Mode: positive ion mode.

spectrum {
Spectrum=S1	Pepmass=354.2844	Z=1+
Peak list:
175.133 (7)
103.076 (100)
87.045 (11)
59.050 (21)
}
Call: C17H40NO6+; most likely C17H36O6 as [M+NH4]+. No structure assigned. Estimated probability 0.95. It comes off at 2.2 min.
Peak formulas, by exact mass: 59.050 C3H7O+; 87.045 C4H7O2+; 103.076 C5H11O2+; 175.133 C9H19O3+ (loss of C8H21NO3)
Possible structures for C17H36O6 [M+NH4]+ (probability): CCCCOCCOCCOCOCCOCCOCCCC, p=0.42; something else, p=0.58

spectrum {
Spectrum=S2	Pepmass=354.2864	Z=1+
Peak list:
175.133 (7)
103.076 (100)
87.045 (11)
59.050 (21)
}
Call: C17H40NO6+; most likely C17H36O6 as [M+NH4]+. No structure assigned. Likely class: Organooxygen compounds. Estimated probability 0.95. It comes off at 1.9 min.
Peak formulas, by exact mass: 59.050 C3H7O+; 87.045 C4H7O2+; 103.076 C5H11O2+; 175.133 C9H19O3+ (loss of C8H21NO3)
Possible structures for C17H36O6 [M+NH4]+ (probability): CCCCOCCOCCOCOCCOCCOCCCC, p=0.42; something else, p=0.58

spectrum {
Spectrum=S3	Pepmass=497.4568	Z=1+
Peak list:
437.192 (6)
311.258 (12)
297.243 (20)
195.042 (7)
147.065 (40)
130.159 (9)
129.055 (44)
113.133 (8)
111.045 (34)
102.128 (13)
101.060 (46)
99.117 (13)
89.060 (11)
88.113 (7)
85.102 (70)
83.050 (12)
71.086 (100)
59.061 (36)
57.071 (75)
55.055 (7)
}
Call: Ion formula C31H61O4+; adduct and structure open. Estimated probability 0.98. It comes off at 2.4 min.
Peak formulas, by exact mass: 55.055 C4H7+; 57.071 C4H9+; 71.086 C5H11+; 83.050 C5H7O+; 85.102 C6H13+; 99.117 C7H15+; 101.060 C5H9O2+; 111.045 C6H7O2+; 113.133 C8H17+; 129.055 C6H9O3+; 147.065 C6H11O4+; 297.243 C18H33O3+; 311.258 C19H35O3+ (loss of C12H26O)

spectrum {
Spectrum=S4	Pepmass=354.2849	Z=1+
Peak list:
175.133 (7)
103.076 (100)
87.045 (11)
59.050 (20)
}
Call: C17H40NO6+; most likely C17H36O6 as [M+NH4]+. No structure assigned. Estimated probability 0.95. It comes off at 2.4 min.
Peak formulas, by exact mass: 59.050 C3H7O+; 87.045 C4H7O2+; 103.076 C5H11O2+; 175.133 C9H19O3+ (loss of C8H21NO3)
Possible structures for C17H36O6 [M+NH4]+ (probability): CCCCOCCOCCOCOCCOCCOCCCC, p=0.42; something else, p=0.58

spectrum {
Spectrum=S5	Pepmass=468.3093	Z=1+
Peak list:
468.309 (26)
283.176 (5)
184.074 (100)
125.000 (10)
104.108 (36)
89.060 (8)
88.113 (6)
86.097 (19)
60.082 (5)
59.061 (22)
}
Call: [M+H]+ of LPC 14:0, C22H46NO7P (rule-based lipid annotation). It comes off at 2.6 min.
Peak formulas, by exact mass: 60.082 C3H10N+; 86.097 C5H12N+; 88.113 C5H14N+; 89.060 C4H9O2+; 104.108 C5H14NO+; 125.000 C2H6O4P+; 468.309 precursor

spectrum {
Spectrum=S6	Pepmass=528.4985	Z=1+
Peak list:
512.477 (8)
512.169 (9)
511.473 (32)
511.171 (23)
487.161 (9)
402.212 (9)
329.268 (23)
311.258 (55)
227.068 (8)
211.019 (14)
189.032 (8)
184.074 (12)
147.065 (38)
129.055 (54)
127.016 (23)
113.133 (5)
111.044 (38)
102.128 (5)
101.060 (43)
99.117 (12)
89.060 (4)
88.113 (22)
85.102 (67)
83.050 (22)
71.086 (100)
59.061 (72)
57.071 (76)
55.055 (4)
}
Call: Ion formula C32H66NO4+; adduct and structure open. Likely class: Fatty Acyls. Estimated probability 0.95. It comes off at 2.3 min.
Peak formulas, by exact mass: 55.055 C4H7+; 57.071 C4H9+; 71.086 C5H11+; 83.050 C5H7O+; 85.102 C6H13+; 99.117 C7H15+; 101.060 C5H9O2+; 111.044 C6H7O2+; 113.133 C8H17+; 129.055 C6H9O3+; 147.065 C6H11O4+; 329.268 C19H37O4+ (loss of C13H29N); 511.473 C32H63O4+ (loss of NH3)

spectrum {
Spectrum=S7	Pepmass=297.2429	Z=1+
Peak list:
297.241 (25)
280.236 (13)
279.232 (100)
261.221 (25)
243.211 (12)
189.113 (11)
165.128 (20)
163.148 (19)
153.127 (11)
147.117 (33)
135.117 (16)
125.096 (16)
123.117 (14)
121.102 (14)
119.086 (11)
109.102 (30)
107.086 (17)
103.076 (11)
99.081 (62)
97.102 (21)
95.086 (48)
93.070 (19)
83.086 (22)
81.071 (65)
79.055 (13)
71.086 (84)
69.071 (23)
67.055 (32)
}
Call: Ion formula C18H33O3+; adduct and structure open. Estimated probability 1.00. It comes off at 2.5 min.
Peak formulas, by exact mass: 67.055 C5H7+; 69.071 C5H9+; 71.086 C5H11+; 79.055 C6H7+; 81.071 C6H9+; 83.086 C6H11+; 93.070 C7H9+; 95.086 C7H11+; 97.102 C7H13+; 99.081 C6H11O+ (loss of C12H22O2); 103.076 C5H11O2+ (loss of C13H22O); 107.086 C8H11+ (loss of C10H22O3); 109.102 C8H13+ (loss of C10H20O3); 119.086 C9H11+ (loss of C9H22O3); 121.102 C9H13+ (loss of C9H20O3); 123.117 C9H15+ (loss of C9H18O3); 125.096 C8H13O+ (loss of C10H20O2); 135.117 C10H15+ (loss of C8H18O3); 147.117 C11H15+ (loss of C7H18O3); 153.127 C10H17O+ (loss of C8H16O2); 163.148 C12H19+ (loss of C6H14O3); 165.128 C11H17O+ (loss of C7H16O2); 243.211 C18H27+ (loss of 3 H2O); 261.221 C18H29O+ (loss of 2 H2O); 279.232 C18H31O2+ (loss of H2O); 297.241 precursor

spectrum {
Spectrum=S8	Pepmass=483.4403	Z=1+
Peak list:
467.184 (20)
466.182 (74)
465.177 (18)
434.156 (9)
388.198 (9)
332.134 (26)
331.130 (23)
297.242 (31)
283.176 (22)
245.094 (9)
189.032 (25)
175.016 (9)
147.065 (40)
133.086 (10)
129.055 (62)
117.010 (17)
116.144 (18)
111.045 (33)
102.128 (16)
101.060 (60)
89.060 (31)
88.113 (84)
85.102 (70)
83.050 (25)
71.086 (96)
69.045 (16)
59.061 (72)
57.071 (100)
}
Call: C30H59O4+; most likely C30H58O4 as [M+H]+. No structure assigned. Likely class: Fatty Acyls. Estimated probability 0.91. It comes off at 2.3 min.
Peak formulas, by exact mass: 57.071 C4H9+; 71.086 C5H11+; 83.050 C5H7O+; 85.102 C6H13+; 101.060 C5H9O2+; 111.045 C6H7O2+; 129.055 C6H9O3+; 147.065 C6H11O4+; 297.242 C18H33O3+ (loss of C12H26O)

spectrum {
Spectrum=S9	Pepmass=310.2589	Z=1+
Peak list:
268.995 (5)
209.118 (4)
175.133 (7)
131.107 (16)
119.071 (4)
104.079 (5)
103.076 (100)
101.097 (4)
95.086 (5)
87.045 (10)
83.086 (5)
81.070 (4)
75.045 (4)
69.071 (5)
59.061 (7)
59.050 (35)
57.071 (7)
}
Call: C15H36NO5+; most likely C15H32O5 as [M+NH4]+. No structure assigned. Estimated probability 0.96. It comes off at 2.3 min.
Peak formulas, by exact mass: 57.071 C4H9+; 59.050 C3H7O+; 69.071 C5H9+; 75.045 C3H7O2+; 81.070 C6H9+; 83.086 C6H11+; 87.045 C4H7O2+; 95.086 C7H11+; 101.097 C6H13O+; 103.076 C5H11O2+; 119.071 C5H11O3+ (loss of C10H25NO2); 131.107 C7H15O2+ (loss of C8H21NO3)
Possible structures for C15H32O5 [M+NH4]+ (probability): CCCCOCCOCCOCOCCOCCCC (in silico), p=0.19; something else, p=0.81

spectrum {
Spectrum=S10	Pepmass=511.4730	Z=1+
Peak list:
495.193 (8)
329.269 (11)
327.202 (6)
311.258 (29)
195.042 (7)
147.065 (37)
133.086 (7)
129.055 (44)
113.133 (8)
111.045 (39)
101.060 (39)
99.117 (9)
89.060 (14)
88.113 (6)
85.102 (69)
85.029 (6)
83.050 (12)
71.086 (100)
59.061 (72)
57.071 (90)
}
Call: Ion formula C32H63O4+; adduct and structure open. Estimated probability 0.98. It comes off at 2.5 min.
Peak formulas, by exact mass: 57.071 C4H9+; 71.086 C5H11+; 83.050 C5H7O+; 85.029 C4H5O2+; 85.102 C6H13+; 99.117 C7H15+; 101.060 C5H9O2+; 111.045 C6H7O2+; 113.133 C8H17+; 129.055 C6H9O3+; 147.065 C6H11O4+; 311.258 C19H35O3+; 329.269 C19H37O4+ (loss of C13H26)

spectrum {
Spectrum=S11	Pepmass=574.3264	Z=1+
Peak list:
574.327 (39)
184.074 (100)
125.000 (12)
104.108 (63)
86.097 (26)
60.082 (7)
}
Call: Ion formula C26H54ClNO8P+; adduct and structure open. Likely class: Glycerophospholipids. Estimated probability 0.90. It comes off at 2.1 min.
Peak formulas, by exact mass: 60.082 C3H10N+; 86.097 C5H12N+; 104.108 C5H14NO+; 574.327 precursor
Possible structures for C26H54ClNO8P [M]+ (probability): CCCCCCCCC(O)C(Cl)CCCCCCCC(=O)OC(CO)CO[P+]([O-])(O)OCC[N+](C)(C)C, p=0.14; something else, p=0.86

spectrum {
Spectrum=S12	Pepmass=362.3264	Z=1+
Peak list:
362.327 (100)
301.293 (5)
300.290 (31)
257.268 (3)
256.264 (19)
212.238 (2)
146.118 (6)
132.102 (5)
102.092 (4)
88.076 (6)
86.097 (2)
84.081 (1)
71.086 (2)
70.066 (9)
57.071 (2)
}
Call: Ion formula C20H44NO4+; adduct and structure open. Likely class: Organonitrogen compounds. Estimated probability 1.00. It comes off at 2.3 min.
Peak formulas, by exact mass: 57.071 C4H9+; 70.066 C4H8N+; 71.086 C5H11+; 84.081 C5H10N+; 86.097 C5H12N+; 88.076 C4H10NO+; 102.092 C5H12NO+; 132.102 C6H14NO2+; 146.118 C7H16NO2+; 212.238 C14H30N+ (loss of C6H14O4); 256.264 C16H34NO+ (loss of C4H10O3); 300.290 C18H38NO2+ (loss of C2H6O2); 362.327 precursor

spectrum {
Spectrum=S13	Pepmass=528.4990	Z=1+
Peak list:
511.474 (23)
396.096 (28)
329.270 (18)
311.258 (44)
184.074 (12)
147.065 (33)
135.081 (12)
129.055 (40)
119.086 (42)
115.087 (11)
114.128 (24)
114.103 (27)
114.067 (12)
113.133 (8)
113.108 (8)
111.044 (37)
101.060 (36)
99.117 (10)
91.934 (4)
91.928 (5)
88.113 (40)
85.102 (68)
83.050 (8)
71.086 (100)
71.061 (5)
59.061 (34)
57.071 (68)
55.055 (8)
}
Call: Ion formula C32H66NO4+; adduct and structure open. Likely class: Fatty Acyls. Estimated probability 1.00. It comes off at 2.0 min.
Peak formulas, by exact mass: 55.055 C4H7+; 57.071 C4H9+; 71.086 C5H11+; 83.050 C5H7O+; 85.102 C6H13+; 99.117 C7H15+; 101.060 C5H9O2+; 111.044 C6H7O2+; 113.133 C8H17+; 119.086 C9H11+; 129.055 C6H9O3+; 135.081 C9H11O+; 147.065 C6H11O4+; 329.270 C19H37O4+ (loss of C13H29N); 511.474 C32H63O4+ (loss of NH3)

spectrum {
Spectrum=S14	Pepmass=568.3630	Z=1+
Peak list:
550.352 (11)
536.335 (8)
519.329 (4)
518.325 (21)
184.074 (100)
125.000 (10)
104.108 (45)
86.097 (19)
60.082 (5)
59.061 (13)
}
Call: C27H55NO9P+; most likely C27H54NO9P as [M+H]+. No structure assigned. Likely class: Glycerophospholipids. Estimated probability 0.99. It comes off at 1.8 min.
Peak formulas, by exact mass: 60.082 C3H10N+; 86.097 C5H12N+; 104.108 C5H14NO+; 125.000 C2H6O4P+; 518.325 C26H49NO7P+ (loss of CH6O2); 536.335 C26H51NO8P+ (loss of CH4O); 550.352 C27H53NO8P+ (loss of H2O)
Possible structures for C27H54NO9P [M+H]+ (probability): COC(=O)CCCCCCCCCCCCCCCCC(=O)OCC(O)COP(=O)([O-])OCC[N+](C)(C)C (in silico), p=0.14; something else, p=0.86

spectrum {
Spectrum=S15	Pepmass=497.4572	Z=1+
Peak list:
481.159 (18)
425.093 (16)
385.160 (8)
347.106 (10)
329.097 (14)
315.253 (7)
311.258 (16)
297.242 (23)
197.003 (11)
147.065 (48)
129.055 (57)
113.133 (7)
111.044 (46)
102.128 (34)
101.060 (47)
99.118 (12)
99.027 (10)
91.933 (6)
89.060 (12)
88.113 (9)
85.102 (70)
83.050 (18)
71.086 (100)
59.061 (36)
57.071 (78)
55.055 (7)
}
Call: Ion formula C31H61O4+; adduct and structure open. Estimated probability 0.98. It comes off at 2.5 min.
Peak formulas, by exact mass: 55.055 C4H7+; 57.071 C4H9+; 71.086 C5H11+; 83.050 C5H7O+; 85.102 C6H13+; 99.118 C7H15+; 101.060 C5H9O2+; 111.044 C6H7O2+; 113.133 C8H17+; 129.055 C6H9O3+; 147.065 C6H11O4+; 297.242 C18H33O3+; 311.258 C19H35O3+ (loss of C12H26O); 315.253 C18H35O4+ (loss of C13H26)

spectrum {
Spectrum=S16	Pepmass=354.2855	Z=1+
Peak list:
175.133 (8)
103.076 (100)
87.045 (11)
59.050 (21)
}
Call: C17H40NO6+; most likely C17H36O6 as [M+NH4]+. No structure assigned. Estimated probability 0.95. It comes off at 2.5 min.
Peak formulas, by exact mass: 59.050 C3H7O+; 87.045 C4H7O2+; 103.076 C5H11O2+; 175.133 C9H19O3+ (loss of C8H21NO3)
Possible structures for C17H36O6 [M+NH4]+ (probability): CCCCOCCOCCOCOCCOCCOCCCC, p=0.42; something else, p=0.58

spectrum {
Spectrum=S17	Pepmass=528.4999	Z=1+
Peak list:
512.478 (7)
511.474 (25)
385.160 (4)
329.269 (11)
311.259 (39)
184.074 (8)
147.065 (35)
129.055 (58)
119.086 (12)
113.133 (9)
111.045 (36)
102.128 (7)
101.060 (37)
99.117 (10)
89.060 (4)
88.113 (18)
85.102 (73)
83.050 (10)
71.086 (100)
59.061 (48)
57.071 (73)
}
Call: C32H66NO4+; most likely C32H62O4 as [M+NH4]+. No structure assigned. Estimated probability 0.98. It comes off at 2.7 min.
Peak formulas, by exact mass: 57.071 C4H9+; 71.086 C5H11+; 83.050 C5H7O+; 85.102 C6H13+; 99.117 C7H15+; 101.060 C5H9O2+; 111.045 C6H7O2+; 113.133 C8H17+; 119.086 C9H11+; 129.055 C6H9O3+; 147.065 C6H11O4+; 329.269 C19H37O4+ (loss of C13H29N); 511.474 C32H63O4+ (loss of NH3)
Possible structures for C32H62O4 [M+NH4]+ (probability): bis(11-methyldodecyl) hexanedioate, CC(C)CCCCCCCCCCOC(=O)CCCCC(=O)OCCCCCCCCCCC(C)C, p=0.23; ditridecyl hexanedioate, CCCCCCCCCCCCCOC(=O)CCCCC(=O)OCCCCCCCCCCCCC, p=0.06; bis(3-butylnonyl) hexanedioate, CCCCCCC(CCCC)CCOC(=O)CCCCC(=O)OCCC(CCCC)CCCCCC, p=0.05; something else, p=0.66

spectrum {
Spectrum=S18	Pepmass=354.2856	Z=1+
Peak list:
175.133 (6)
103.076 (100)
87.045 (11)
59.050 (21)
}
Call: C17H40NO6+; most likely C17H36O6 as [M+NH4]+. No structure assigned. Estimated probability 0.95. It comes off at 2.7 min.
Peak formulas, by exact mass: 59.050 C3H7O+; 87.045 C4H7O2+; 103.076 C5H11O2+; 175.133 C9H19O3+ (loss of C8H21NO3)
Possible structures for C17H36O6 [M+NH4]+ (probability): CCCCOCCOCCOCOCCOCCOCCCC, p=0.42; something else, p=0.58

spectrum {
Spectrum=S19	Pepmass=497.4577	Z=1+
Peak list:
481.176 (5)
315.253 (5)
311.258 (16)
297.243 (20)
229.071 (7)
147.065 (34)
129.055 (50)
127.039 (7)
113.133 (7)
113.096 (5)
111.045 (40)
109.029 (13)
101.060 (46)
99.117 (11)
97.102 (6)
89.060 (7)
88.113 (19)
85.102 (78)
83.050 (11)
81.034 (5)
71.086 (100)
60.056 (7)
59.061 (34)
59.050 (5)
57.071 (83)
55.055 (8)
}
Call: Ion formula C31H61O4+; adduct and structure open. Estimated probability 0.99. It comes off at 1.8 min.
Peak formulas, by exact mass: 55.055 C4H7+; 57.071 C4H9+; 59.050 C3H7O+; 71.086 C5H11+; 81.034 C5H5O+; 83.050 C5H7O+; 85.102 C6H13+; 97.102 C7H13+; 99.117 C7H15+; 101.060 C5H9O2+; 109.029 C6H5O2+; 111.045 C6H7O2+; 113.096 C7H13O+; 113.133 C8H17+; 127.039 C6H7O3+; 129.055 C6H9O3+; 147.065 C6H11O4+; 297.243 C18H33O3+; 311.258 C19H35O3+ (loss of C12H26O); 315.253 C18H35O4+ (loss of C13H26)

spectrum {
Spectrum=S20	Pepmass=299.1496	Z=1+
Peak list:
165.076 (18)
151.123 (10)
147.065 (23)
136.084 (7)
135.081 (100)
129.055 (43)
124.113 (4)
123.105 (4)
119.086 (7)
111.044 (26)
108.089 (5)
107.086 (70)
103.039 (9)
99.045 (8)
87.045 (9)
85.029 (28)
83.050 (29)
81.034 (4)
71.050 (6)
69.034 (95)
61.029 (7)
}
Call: C15H23O6+; most likely C15H22O6 as [M+H]+. No structure assigned. Estimated probability 0.98. It comes off at 1.8 min.
Peak formulas, by exact mass: 61.029 C2H5O2+; 69.034 C4H5O+; 71.050 C4H7O+; 81.034 C5H5O+; 83.050 C5H7O+; 85.029 C4H5O2+; 87.045 C4H7O2+; 99.045 C5H7O2+; 103.039 C4H7O3+ (loss of C11H16O3); 107.086 C8H11+ (loss of C7H12O6); 111.044 C6H7O2+ (loss of C9H16O4); 119.086 C9H11+ (loss of C6H12O6); 129.055 C6H9O3+ (loss of C9H14O3); 135.081 C9H11O+ (loss of C6H12O5); 147.065 C6H11O4+ (loss of C9H12O2); 165.076 C6H13O5+ (loss of C9H10O)
Possible structures for C15H22O6 [M+H]+ (probability): Cc1ccc(C2OCC(O)C(C(O)C(O)CO)O2)cc1C, p=0.14; Cc1ccc(C2OC(CO)C(O)C(C(O)CO)O2)cc1C, p=0.11; Cc1ccc(C2OCC(O)C(C(O)C(O)CO)O2)c(C)c1, p=0.05; something else, p=0.70

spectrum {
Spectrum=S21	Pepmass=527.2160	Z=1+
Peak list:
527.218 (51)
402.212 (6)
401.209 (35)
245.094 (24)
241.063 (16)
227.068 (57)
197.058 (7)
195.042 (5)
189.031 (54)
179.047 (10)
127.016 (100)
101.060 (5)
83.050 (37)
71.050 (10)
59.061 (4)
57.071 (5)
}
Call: C22H41O10P2+; most likely C22H40O10P2 as [M+H]+. No structure assigned. Estimated probability 0.91. It comes off at 2.3 min.
Peak formulas, by exact mass: 57.071 C4H9+; 71.050 C4H7O+; 83.050 C5H7O+; 101.060 C5H9O2+; 127.016 C2H8O4P+; 179.047 C6H12O4P+; 189.031 C7H10O4P+; 195.042 C6H12O5P+; 197.058 C6H14O5P+; 227.068 C7H16O6P+; 241.063 C11H14O4P+; 245.094 C11H18O4P+; 401.209 C20H34O6P+ (loss of C2H7O4P); 527.218 precursor
Possible structures for C22H40O10P2 [M+H]+ (probability): COP(=O)(OC)OCC(CO)(CO)COP(=O)(OC)Oc1ccc(C(C)(C)C)cc1C(C)(C)C (in silico), p=0.13; COP(=O)(OC)OCC(CO)(CO)COP(=O)(OC)Oc1c(C(C)(C)C)cccc1C(C)(C)C (in silico), p=0.04; something else, p=0.83

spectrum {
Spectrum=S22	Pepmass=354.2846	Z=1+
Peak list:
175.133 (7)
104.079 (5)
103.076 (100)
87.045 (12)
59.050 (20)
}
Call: C17H40NO6+; most likely C17H36O6 as [M+NH4]+. No structure assigned. Estimated probability 0.95. It comes off at 2.1 min.
Peak formulas, by exact mass: 59.050 C3H7O+; 87.045 C4H7O2+; 103.076 C5H11O2+; 175.133 C9H19O3+ (loss of C8H21NO3)
Possible structures for C17H36O6 [M+NH4]+ (probability): CCCCOCCOCCOCOCCOCCOCCCC, p=0.42; something else, p=0.58

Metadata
Organism: Homo sapiens
Instrument: Q-Exactive
Preparation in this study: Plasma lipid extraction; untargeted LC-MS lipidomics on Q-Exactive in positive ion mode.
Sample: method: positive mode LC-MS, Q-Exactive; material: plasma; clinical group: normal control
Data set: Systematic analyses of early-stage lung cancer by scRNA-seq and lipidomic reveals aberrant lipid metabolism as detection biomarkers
